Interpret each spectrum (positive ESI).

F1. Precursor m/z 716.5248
> 20 %: m/z 69.0708 [C5H9+]; 95.0862 [C7H11+]; 121.1018 [C9H13+]; 575.5052 [C37H67O4+]
5–20 %: m/z 55.0552 [C4H7+]; 67.0551 [C5H7+]; 81.0708 [C6H9+]; 83.0862 [C6H11+]; 97.1019 [C7H13+]; 109.1016 [C8H13+]; 135.1174 [C10H15+]; 149.1326 [C11H17+]; 213.1671; 265.2539 [C18H33O+]; 366.0635; 460.7571; 496.0514; 672.7746
Call: phosphatidylethanolamine; PE 34:2; C39H74NO8P; [M+H]+. Only the total of carbons and double bonds is known. Observed at 1216 s.

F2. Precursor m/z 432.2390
> 20 %: m/z 70.0660 [C4H8N+]; 119.0861 [C9H11+]; 120.0814 [C8H10N+]; 135.0809 [C9H11O+]
5–20 %: m/z 57.0063; 72.0815 [C4H10N+]; 86.0973 [C5H12N+]; 89.0605; 105.9081; 111.0445 [C6H7O2+]; 116.0709 [C5H10NO2+]; 117.1599; 129.1031; 269.8109
Call: Ion formula C24H34NO6+; adduct and structure open. Observed at 1263 s.

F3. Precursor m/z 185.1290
> 20 %: m/z 86.0972 [C5H12N+ (loss of C4H5NO2)]; 102.9689; 112.1127 [C7H14N+ (loss of C2H3NO2)]; 120.9794; 140.1074 [C8H14NO+ (loss of CH3NO)]; 143.0026; 185.1290 [C9H17N2O2+ (precursor)]
5–20 %: m/z 69.0708 [C5H9+]; 70.0660 [C4H8N+]; 72.0453 [C3H6NO+]; 72.0817 [C4H10N+]; 98.9760; 114.0918 [C6H12NO+ (loss of C3H5NO)]; 116.9865; 130.0502; 134.9969; 138.9898; 157.1339 [C8H17N2O+ (loss of CO)]
Call: Ion formula C9H17N2O2+; adduct and structure open. Likely class: Carboxylic acids and derivatives. Observed at 1274 s.
Possible structures for C9H16N2O2 [M+H]+ (probability): 3-methyl-6-(2-methylpropyl)piperazine-2,5-dione, CC(C)CC1NC(=O)C(C)NC1=O: 15%; 3-[(2S)-Butan-2-yl]-6-methylpiperazine-2,5-dione, CCC(C)C1NC(=O)C(C)NC1=O: 9%; other: 76%

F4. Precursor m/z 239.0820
> 20 %: m/z 94.0295 [C5H4NO+]; 239.0822 [C14H11N2O2+ (precursor)]
5–20 %: m/z 118.0656 [C8H8N+]; 132.9588; 150.9693
≤ 5 %: m/z 70.0660; 89.0603; 116.0500 [C8H6N+]; 146.0602 [C9H8NO+ (loss of C5H3NO)]; 162.0554 [C9H8NO2+ (loss of C5H3N)]; 168.0813 [C12H10N+ (loss of C2HNO2)]; 191.9721; 192.9727; 192.9812; 207.0559 [C13H7N2O+ (loss of CH4O)]; 211.0871 [C13H11N2O+ (loss of CO)]; 221.0844; 225.0665 [C13H9N2O2+ (loss of CH2)]
Call: Likely formula C14H10N2O2 ([M+H]+, ion C14H11N2O2+). Observed at 1290 s.
Possible structures for C14H10N2O2 [M+H]+ (probability): 3-benzylpyrrolo[1,2-a]pyrazine-1,4-dione, O=C1N=C(Cc2ccccc2)C(=O)n2cccc21: 16%; other: 84%

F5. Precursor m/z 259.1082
> 20 %: m/z 70.0660 [C4H8N+]; 107.0498 [C7H7O+]; 125.0715 [C6H9N2O+]; 152.0583 [C7H8N2O2+•]; 153.0662 [C7H9N2O2+]; 231.1134 [C13H15N2O2+ (loss of CO)]; 259.1082 [C14H15N2O3+ (precursor)]
5–20 %: m/z 100.0764 [C5H10NO+]; 120.0814 [C8H10N+]; 136.0760 [C8H10NO+]; 146.0606 [C9H8NO+]; 203.1186 [C12H15N2O+ (loss of C2O2)]; 213.1026 [C13H13N2O+ (loss of CH2O2)]
≤ 5 %: m/z 84.0451; 134.0603 [C8H8NO+]; 137.8596; 151.0507 [C7H7N2O2+]; 162.0560
Call: Likely formula C14H14N2O3 ([M+H]+, ion C14H15N2O3+). Observed at 1298 s.
Possible structures for C14H14N2O3 [M+H]+ (probability): O=C1NC(Cc2ccc(O)cc2)C(=O)N2CCC=C12: 56%; other: 44%

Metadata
Sample origin: Pseudomonas frederiksbergensis
Acquired on: Q Exactive
Preparation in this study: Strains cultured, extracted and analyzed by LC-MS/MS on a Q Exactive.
Strain: OS210
Study: Tiny Earth JGI strains Batch 1
Keywords: Tiny Earth, JGI, Antibiotic Discovery
MassIVE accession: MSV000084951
